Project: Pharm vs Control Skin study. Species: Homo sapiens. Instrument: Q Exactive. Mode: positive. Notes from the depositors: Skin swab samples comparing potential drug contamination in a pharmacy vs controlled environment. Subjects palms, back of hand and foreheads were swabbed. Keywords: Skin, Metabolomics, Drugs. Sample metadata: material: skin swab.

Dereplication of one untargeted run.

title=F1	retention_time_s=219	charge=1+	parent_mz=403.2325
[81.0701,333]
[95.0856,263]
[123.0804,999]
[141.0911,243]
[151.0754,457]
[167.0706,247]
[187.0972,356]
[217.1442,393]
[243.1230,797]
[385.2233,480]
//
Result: Main product ions: 385.2233 C20H33O7+, 243.1230 C12H19O5+, 217.1442 C11H21O4+, 187.0972 C9H15O4+, 151.0754 C9H11O2+, 81.0701 C6H9+. Formula C20H34O8 ([M+H]+), rings plus double bonds: 4. No structure assigned.

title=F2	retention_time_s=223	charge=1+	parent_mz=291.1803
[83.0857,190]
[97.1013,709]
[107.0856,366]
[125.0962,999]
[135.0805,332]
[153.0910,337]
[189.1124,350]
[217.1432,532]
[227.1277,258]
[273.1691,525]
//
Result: Main product ions: 125.0962 C8H13O+, 97.1013 C7H13+. Likely formula C14H26O6 ([M+H]+, ion C14H27O6+).
Possible structures for C14H26O6 [M+H]+ (probability): 9-O-(2,3-dihydroxypropyl) 1-O-ethyl nonanedioate, CCOC(=O)CCCCCCCC(=O)OCC(O)CO (in silico) (0.18); none of these (0.82)

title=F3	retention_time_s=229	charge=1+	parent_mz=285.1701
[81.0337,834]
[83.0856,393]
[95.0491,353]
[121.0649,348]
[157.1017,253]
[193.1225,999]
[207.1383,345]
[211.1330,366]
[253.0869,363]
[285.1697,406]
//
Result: Fragments: 193.1225 C12H17O2+, 83.0856 C6H11+, 81.0337 C5H5O+. Likely formula C15H24O5 ([M+H]+, ion C15H25O5+).
Possible structures for C15H24O5 [M+H]+ (probability): O=C(CCCCCCCc1ccco1)OCC(O)CO (in silico) (0.11); CCC=CCC1C(=O)CCC1CC(=O)OCC(O)CO (0.10); none of these (0.79)

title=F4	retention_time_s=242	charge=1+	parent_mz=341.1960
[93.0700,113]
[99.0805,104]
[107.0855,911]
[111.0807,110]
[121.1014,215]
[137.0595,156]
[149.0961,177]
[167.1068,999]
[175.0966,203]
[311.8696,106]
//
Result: Assigned ions: 175.0966 C8H15O4+, 167.1068 C10H15O2+, 121.1014 C9H13+, 107.0855 C8H11+. Composition C18H29O6+; not identified further.

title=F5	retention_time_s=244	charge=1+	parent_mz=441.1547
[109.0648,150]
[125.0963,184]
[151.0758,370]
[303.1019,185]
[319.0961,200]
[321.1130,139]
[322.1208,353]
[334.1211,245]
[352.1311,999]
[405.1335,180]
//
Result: Fragments: 319.0961 C20H15O4+, 303.1019 C20H15O3+, 151.0758 C9H11O2+. Ion formula probably C24H25O8+.

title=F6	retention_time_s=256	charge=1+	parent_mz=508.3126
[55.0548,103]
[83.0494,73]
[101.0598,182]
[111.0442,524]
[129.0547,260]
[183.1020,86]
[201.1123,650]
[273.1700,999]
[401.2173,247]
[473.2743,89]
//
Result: Main product ions: 273.1700 C14H25O5+, 201.1123 C10H17O4+, 129.0547 C6H9O3+, 111.0442 C6H7O2+, 101.0598 C5H9O2+, 55.0548 C4H7+. Likely formula C24H42O10 ([M+NH4]+, ion C24H46NO10+).
Possible structures for C24H42O10 [M+NH4]+ (probability): O=C(CCCCC(=O)OCCCCOC(=O)CCCCC(=O)OCCCCO)OCCCCO (0.40); none of these (0.60)

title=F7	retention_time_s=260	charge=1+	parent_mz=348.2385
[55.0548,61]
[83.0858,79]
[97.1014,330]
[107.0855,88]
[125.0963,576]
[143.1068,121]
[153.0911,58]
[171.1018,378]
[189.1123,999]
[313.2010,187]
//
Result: Fragments: 189.1123 C9H17O4+, 125.0963 C8H13O+. Likely formula C17H30O6 ([M+NH4]+, ion C17H34NO6+).

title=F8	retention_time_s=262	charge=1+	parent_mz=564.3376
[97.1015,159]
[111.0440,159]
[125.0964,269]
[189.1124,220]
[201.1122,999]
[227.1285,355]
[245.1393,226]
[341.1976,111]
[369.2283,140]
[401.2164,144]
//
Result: Fragments: 227.1285 C12H19O4+, 201.1122 C10H17O4+. Likely formula C27H46O11 ([M+NH4]+, ion C27H50NO11+).

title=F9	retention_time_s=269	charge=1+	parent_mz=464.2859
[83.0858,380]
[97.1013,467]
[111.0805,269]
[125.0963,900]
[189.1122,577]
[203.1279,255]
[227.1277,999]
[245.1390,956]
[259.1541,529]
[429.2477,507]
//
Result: Fragment formulas: 245.1390 C12H21O5+, 227.1277 C12H19O4+. Likely formula C22H38O9 ([M+NH4]+, ion C22H42NO9+).
Possible structures for C22H38O9 [M+NH4]+ (probability): COC(=O)CCCCCCCC(=O)OCC(O)COC(=O)CCCCCCCC(=O)O (in silico) (0.05); COC(=O)CCCCCCCC(=O)OC(CO)COC(=O)CCCCCCCC(=O)O (in silico) (0.04); COC(=O)CCCCCCCC(=O)OCC(CO)OC(=O)CCCCCCCC(=O)O (in silico) (0.04); none of these (0.87)

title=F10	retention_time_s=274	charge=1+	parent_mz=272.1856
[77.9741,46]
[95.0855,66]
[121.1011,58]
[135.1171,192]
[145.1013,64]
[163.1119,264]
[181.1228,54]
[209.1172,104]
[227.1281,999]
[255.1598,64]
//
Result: Peaks explained: 227.1281 C12H19O4+, 163.1119 C11H15O+, 135.1171 C10H15+. Composition C14H26NO4+; not identified further.

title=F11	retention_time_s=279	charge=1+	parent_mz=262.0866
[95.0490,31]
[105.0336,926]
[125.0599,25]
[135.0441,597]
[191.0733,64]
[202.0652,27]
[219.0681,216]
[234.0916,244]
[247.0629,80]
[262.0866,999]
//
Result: Fragment formulas: 234.0916 C16H12NO+, 135.0441 C8H7O2+, 105.0336 C7H5O+. Composition C17H12NO2+; not identified further.

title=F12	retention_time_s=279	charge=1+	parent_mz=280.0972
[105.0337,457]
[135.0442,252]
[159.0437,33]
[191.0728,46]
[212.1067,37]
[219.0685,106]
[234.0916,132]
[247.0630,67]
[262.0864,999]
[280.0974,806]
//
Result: Assigned ions: 262.0864 C17H12NO2+, 135.0442 C8H7O2+, 105.0337 C7H5O+. Likely formula C17H13NO3 ([M+H]+, ion C17H14NO3+).

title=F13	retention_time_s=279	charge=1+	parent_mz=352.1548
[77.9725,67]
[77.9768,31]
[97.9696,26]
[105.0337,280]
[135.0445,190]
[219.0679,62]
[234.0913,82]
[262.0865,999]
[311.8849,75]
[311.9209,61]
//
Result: Main product ions: 262.0865 C17H12NO2+, 105.0337 C7H5O+. Composition C21H22NO4+; not identified further. Likely class: Benzene and substituted derivatives.

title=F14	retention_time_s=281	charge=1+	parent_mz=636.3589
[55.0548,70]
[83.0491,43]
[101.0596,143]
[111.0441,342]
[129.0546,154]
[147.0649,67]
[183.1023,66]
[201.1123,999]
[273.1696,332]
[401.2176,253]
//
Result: Peaks explained: 401.2176 C20H33O8+, 273.1696 C14H25O5+, 201.1123 C10H17O4+, 111.0441 C6H7O2+. Likely formula C30H50O13 ([M+NH4]+, ion C30H54NO13+).

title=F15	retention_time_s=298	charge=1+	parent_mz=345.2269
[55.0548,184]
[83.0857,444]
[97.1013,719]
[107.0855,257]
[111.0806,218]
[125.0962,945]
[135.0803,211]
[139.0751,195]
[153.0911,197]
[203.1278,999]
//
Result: Peaks explained: 203.1278 C10H19O4+, 125.0962 C8H13O+, 97.1013 C7H13+. Likely formula C18H32O6 ([M+H]+, ion C18H33O6+). Likely class: Fatty Acyls.

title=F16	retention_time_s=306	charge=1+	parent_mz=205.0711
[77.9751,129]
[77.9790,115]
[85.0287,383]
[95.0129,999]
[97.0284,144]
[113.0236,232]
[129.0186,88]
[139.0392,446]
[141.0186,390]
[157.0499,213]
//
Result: Assigned ions: 141.0186 C6H5O4+, 139.0392 C7H7O3+, 95.0129 C5H3O2+, 85.0287 C4H5O2+. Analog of ascorbic acid (OCC(O)c1oc(O)c(O)c1O); mass difference +28.0313, +C2H4. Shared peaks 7, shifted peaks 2. So [M+H]+ of C8H12O6. The scaffold is a hypothesis.

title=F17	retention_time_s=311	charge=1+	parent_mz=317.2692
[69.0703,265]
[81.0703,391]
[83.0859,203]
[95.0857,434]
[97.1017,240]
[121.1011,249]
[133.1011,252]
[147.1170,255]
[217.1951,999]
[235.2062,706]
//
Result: Main product ions: 235.2062 C16H27O+, 217.1951 C16H25+. Likely formula C18H36O4 ([M+H]+, ion C18H37O4+).

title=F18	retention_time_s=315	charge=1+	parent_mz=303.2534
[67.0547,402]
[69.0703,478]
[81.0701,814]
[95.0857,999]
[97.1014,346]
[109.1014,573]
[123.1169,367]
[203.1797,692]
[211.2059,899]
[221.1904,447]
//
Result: Main product ions: 109.1014 C8H13+, 95.0857 C7H11+, 81.0701 C6H9+, 69.0703 C5H9+. Level 3: related to FA 18:1;O2, with -C (-12.0000 Da). 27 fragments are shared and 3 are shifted. Ion C17H35O4+, neutral C17H34O4. The link is tentative.

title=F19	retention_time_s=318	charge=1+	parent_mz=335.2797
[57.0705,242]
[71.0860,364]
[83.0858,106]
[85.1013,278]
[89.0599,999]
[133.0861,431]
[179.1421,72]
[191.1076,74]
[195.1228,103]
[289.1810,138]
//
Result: Assigned ions: 85.1013 C6H13+, 71.0860 C5H11+, 57.0705 C4H9+. Composition C18H39O5+; not identified further.

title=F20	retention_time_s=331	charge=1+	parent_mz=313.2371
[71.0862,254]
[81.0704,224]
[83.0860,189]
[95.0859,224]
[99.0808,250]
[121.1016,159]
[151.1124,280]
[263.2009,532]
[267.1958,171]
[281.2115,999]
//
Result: Peaks explained: 281.2115 C17H29O3+, 263.2009 C17H27O2+. Likely formula C18H32O4 ([M+H]+, ion C18H33O4+).
